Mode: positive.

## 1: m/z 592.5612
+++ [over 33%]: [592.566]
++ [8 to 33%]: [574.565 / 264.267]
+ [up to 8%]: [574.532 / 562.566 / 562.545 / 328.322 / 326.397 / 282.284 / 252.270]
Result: Not annotated. Elutes at 7.2 min.

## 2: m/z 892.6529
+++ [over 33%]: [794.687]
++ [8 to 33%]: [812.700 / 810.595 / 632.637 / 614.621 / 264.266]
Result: Assigned ions: 812.700 C48H94NO8+, 794.687 C48H92NO7+. Ion C48H94NO11S+, likely [M+H]+ of C48H93NO11S; structure open. Class: Sphingolipids. Elutes at 7.3 min.

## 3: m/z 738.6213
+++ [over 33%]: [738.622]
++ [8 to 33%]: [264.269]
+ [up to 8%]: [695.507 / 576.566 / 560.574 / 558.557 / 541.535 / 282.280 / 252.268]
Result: Peaks explained: 558.557 C38H72NO+, 264.269 C18H34N+. Composition C44H84NO7+; not identified further. Class: Sphingolipids. Elutes at 7.4 min.

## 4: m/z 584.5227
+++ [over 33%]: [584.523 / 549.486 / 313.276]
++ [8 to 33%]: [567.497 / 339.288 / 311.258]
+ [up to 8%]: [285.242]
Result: Fragments: 567.497 C35H67O5+, 549.486 C35H65O4+, 339.288 C21H39O3+, 311.258 C19H35O3+, 285.242 C17H33O3+. Composition C35H70NO5+; not identified further. Class: Glycerolipids. Elutes at 7.5 min.

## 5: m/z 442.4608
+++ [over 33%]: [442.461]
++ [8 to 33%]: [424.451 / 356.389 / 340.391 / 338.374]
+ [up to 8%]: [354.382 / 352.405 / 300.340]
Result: Peaks explained: 424.451 C28H58NO+, 356.389 C23H50NO+, 340.391 C23H50N+. Composition C28H60NO2+; not identified further. Elutes at 7.5 min.

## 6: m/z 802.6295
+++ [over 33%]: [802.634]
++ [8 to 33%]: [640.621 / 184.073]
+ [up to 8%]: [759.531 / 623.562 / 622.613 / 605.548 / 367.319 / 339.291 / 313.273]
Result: Peaks explained: 640.621 C40H82NO4+, 622.613 C40H80NO3+, 605.548 C39H73O4+, 184.073 C5H15NO4P+. phosphatidylcholine; PC 37:1; C45H88NO8P; [M+H]+. Elutes at 7.6 min.

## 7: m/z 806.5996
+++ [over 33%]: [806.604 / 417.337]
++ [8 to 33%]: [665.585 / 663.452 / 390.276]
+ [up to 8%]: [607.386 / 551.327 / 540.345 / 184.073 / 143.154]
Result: Composition C47H85NO7P+; not identified further. Class: Glycerophospholipids. Elutes at 7.6 min.

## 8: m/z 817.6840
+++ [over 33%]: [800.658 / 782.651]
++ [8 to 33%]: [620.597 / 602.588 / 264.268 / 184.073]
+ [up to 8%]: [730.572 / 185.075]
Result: Main product ions: 800.658 C46H90NO9+, 782.651 C46H88NO8+. Ion C46H93N2O9+, likely [M+NH4]+ of C46H89NO9; structure open. Elutes at 7.7 min.

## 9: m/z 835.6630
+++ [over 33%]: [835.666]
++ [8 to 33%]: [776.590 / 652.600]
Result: Lipid SM 42:2;O2 (C47H93N2O6P, [M+Na]+); chains and positions are not fixed. Elutes at 7.7 min.

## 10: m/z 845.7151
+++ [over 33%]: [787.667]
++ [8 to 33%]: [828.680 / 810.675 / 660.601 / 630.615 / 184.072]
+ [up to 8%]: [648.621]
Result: Lipid HexCer 42:1;O3 (C48H93NO9, [M+NH4]+); chains and positions are not fixed. Elutes at 7.7 min.

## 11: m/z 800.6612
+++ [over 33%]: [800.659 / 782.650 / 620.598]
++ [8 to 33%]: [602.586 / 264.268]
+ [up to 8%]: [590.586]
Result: Main product ions: 782.650 C46H88NO8+, 620.598 C40H78NO3+, 602.586 C40H76NO2+. Composition C46H90NO9+; not identified further. Class: Fatty Acyls. Elutes at 7.8 min.

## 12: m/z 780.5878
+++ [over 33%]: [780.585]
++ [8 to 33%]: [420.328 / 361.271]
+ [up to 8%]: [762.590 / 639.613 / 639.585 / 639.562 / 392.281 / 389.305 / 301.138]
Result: Peaks explained: 389.305 C25H41O3+, 361.271 C23H37O3+. Ion C45H83NO7P+, likely [M+H]+ of C45H82NO7P; structure open. Class: Glycerophospholipids. Elutes at 7.9 min.

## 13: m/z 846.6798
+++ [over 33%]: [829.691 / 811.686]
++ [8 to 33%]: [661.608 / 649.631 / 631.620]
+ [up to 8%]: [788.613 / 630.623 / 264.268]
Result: Lipid HexCer 43:2;O2 (C49H93NO8, [M+Na]+); chains and positions are not fixed. This ion alone may not settle the call. Elutes at 8.2 min.

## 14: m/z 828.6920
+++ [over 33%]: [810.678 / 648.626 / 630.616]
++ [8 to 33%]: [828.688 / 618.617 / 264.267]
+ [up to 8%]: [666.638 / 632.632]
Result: Peaks explained: 810.678 C48H92NO8+, 648.626 C42H82NO3+. Composition C48H94NO9+; not identified further. Class: Sphingolipids. Elutes at 8.2 min.

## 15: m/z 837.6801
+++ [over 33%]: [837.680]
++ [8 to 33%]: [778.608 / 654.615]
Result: Lipid SM 42:1;O2 (C47H95N2O6P, [M+Na]+); chains and positions are not fixed. Elutes at 8.3 min.

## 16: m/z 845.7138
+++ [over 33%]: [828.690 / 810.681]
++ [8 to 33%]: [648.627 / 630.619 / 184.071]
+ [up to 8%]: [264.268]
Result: Fragment formulas: 828.690 C48H94NO9+, 810.681 C48H92NO8+, 648.627 C42H82NO3+. Ion C48H97N2O9+, likely [M+NH4]+ of C48H93NO9; structure open. Class: Sphingolipids. Elutes at 8.3 min.

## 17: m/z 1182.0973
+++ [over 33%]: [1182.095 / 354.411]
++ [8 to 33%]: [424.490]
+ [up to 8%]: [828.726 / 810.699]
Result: Unassigned. Elutes at 8.3 min.

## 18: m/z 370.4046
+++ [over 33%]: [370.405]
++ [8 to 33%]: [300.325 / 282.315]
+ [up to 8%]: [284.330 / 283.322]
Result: Assigned ions: 300.325 C19H42NO+, 284.330 C19H42N+, 282.315 C19H40N+. Composition C24H52NO+; not identified further. Class: Organonitrogen compounds. Elutes at 8.3 min.

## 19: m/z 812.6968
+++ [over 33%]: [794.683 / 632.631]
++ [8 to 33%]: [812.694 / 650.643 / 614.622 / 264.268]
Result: Composition C48H94NO8+; not identified further. Class: Sphingolipids. Elutes at 8.3 min.

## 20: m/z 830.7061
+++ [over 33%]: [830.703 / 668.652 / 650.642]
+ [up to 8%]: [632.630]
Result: Fragments: 668.652 C42H86NO4+, 650.642 C42H84NO3+, 632.630 C42H82NO2+. Ion C48H96NO9+, likely [M+H]+ of C48H95NO9; structure open. Class: Sphingolipids. Elutes at 8.4 min.

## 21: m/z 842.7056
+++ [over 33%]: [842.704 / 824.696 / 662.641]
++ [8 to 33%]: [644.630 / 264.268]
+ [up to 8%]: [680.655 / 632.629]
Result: Assigned ions: 824.696 C49H94NO8+, 680.655 C43H86NO4+, 662.641 C43H84NO3+, 644.630 C43H82NO2+, 632.629 C42H82NO2+, 264.268 C18H34N+. Ion C49H96NO9+, likely [M+H]+ of C49H95NO9; structure open. Class: Sphingolipids. Elutes at 8.5 min.

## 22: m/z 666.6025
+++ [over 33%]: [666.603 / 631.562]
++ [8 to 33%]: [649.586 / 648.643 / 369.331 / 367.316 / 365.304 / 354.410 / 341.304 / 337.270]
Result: Peaks explained: 631.562 C41H75O4+, 365.304 C23H41O3+, 354.410 C24H52N+, 341.304 C21H41O3+. Level 3: DG 38:2 | C41H76O5 | [M+NH4]+. Elutes at 8.5 min.

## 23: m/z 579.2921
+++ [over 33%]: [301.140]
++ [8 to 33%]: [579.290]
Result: Composition C32H44NaO8+; not identified further. Elutes at 8.6 min.

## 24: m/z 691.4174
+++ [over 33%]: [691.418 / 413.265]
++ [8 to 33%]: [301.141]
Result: Peaks explained: 413.265 C24H38NaO4+, 301.141 C16H22NaO4+. Composition C40H60NaO8+; not identified further. Elutes at 8.8 min.

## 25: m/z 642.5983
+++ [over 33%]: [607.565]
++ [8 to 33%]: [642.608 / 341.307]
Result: Tentative composition C39H80NO5+. Elutes at 8.9 min.

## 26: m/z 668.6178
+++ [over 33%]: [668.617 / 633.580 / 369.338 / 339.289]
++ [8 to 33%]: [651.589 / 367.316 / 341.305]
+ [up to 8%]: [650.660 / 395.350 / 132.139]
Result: diacylglycerol; DG 18:1_20:0; C41H78O5; [M+NH4]+. Elutes at 8.9 min.

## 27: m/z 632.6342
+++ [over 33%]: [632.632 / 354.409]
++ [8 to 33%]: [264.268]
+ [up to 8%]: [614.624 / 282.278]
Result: Assigned ions: 614.624 C42H80NO+, 354.409 C24H52N+, 264.268 C18H34N+. Level 3: Cer 18:1;O2/24:0 | C42H83NO3 | [M+H-H2O]+. Elutes at 8.9 min.

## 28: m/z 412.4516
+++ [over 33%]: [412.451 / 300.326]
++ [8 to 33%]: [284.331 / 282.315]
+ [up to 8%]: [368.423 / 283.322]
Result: Assigned ions: 368.423 C25H54N+, 300.326 C19H42NO+, 284.331 C19H42N+, 282.315 C19H40N+. Ion C27H58NO+, likely [M]+ of C27H58NO; structure open. Class: Organonitrogen compounds. Elutes at 9.1 min.

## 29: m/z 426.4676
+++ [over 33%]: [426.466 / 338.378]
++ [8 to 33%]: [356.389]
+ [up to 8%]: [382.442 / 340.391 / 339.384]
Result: Composition C28H60NO+; not identified further. Class: Organonitrogen compounds. Elutes at 9.4 min.

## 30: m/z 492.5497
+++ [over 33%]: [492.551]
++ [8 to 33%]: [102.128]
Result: Composition C34H70N+; not identified further. Class: Organonitrogen compounds. Elutes at 9.4 min.
Candidates for C34H69N [M+H]+, with the chance of each: 0.23 CCCCCCCCCC(CCCCCCCC1CC1CCCCCCCC)N(C)CCC(C)C | 0.77 not listed

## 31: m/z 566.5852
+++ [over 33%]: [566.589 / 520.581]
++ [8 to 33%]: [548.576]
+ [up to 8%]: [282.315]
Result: Fragments: 548.576 C37H74NO+, 520.581 C36H74N+, 282.315 C19H40N+. Ion C37H76NO2+, likely [M+H]+ of C37H75NO2; structure open. Elutes at 9.4 min.

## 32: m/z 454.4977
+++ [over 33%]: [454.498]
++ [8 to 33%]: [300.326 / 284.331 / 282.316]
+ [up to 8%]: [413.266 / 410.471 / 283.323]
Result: Ion C30H64NO+, likely [M]+ of C30H64NO; structure open. Elutes at 9.6 min.

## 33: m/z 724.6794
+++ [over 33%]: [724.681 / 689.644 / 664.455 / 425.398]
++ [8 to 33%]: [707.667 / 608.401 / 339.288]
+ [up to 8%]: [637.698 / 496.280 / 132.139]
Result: Assigned ions: 689.644 C45H85O4+, 425.398 C27H53O3+, 339.288 C21H39O3+, 132.139 C7H18NO+. [M+NH4]+ of DG 18:1_24:0, C45H86O5 (rule-based lipid annotation). Elutes at 9.7 min.

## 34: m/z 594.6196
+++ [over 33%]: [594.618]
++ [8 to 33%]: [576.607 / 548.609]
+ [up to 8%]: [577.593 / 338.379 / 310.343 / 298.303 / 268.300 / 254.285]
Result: Main product ions: 576.607 C39H78NO+, 548.609 C38H78N+, 338.379 C23H48N+, 268.300 C18H38N+. Ion C39H80NO2+, likely [M+H]+ of C39H79NO2; structure open. Class: Carboxylic acids and derivatives. Elutes at 9.8 min.

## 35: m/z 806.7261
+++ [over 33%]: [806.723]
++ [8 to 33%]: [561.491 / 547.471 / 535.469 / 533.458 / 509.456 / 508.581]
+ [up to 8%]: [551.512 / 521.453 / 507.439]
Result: Assigned ions: 535.469 C34H63O4+, 533.458 C34H61O4+, 508.581 C35H74N+. Composition C50H96NO6+; not identified further. Class: Glycerolipids. Elutes at 10.0 min.

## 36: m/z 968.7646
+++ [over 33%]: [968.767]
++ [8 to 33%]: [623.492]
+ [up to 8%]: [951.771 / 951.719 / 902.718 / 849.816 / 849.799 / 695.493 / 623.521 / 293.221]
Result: Main product ions: 902.718 C58H96NO6+, 623.521 C38H71O6+. Composition C63H102NO6+; not identified further. Class: Glycerolipids. Elutes at 10.0 min.

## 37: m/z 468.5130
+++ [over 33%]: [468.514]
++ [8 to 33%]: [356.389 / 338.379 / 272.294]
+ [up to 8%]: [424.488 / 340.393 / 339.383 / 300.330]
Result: Fragments: 356.389 C23H50NO+, 338.379 C23H48N+, 272.294 C17H38NO+. Ion C31H66NO+, likely [M]+ of C31H66NO; structure open. Class: Organonitrogen compounds. Elutes at 10.0 min.

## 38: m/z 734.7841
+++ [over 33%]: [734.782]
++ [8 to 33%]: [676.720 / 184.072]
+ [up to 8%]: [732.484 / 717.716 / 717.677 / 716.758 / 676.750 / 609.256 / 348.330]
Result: Unknown. Elutes at 10.1 min.

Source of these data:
Source: Mus musculus
Study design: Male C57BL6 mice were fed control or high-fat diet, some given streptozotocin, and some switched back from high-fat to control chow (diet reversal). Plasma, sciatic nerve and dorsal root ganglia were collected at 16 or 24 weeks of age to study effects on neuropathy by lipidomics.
Material: dorsal root ganglia
Treatment: high-fat diet
Strain: C57BL/6
Time: 16 weeks of age
Project: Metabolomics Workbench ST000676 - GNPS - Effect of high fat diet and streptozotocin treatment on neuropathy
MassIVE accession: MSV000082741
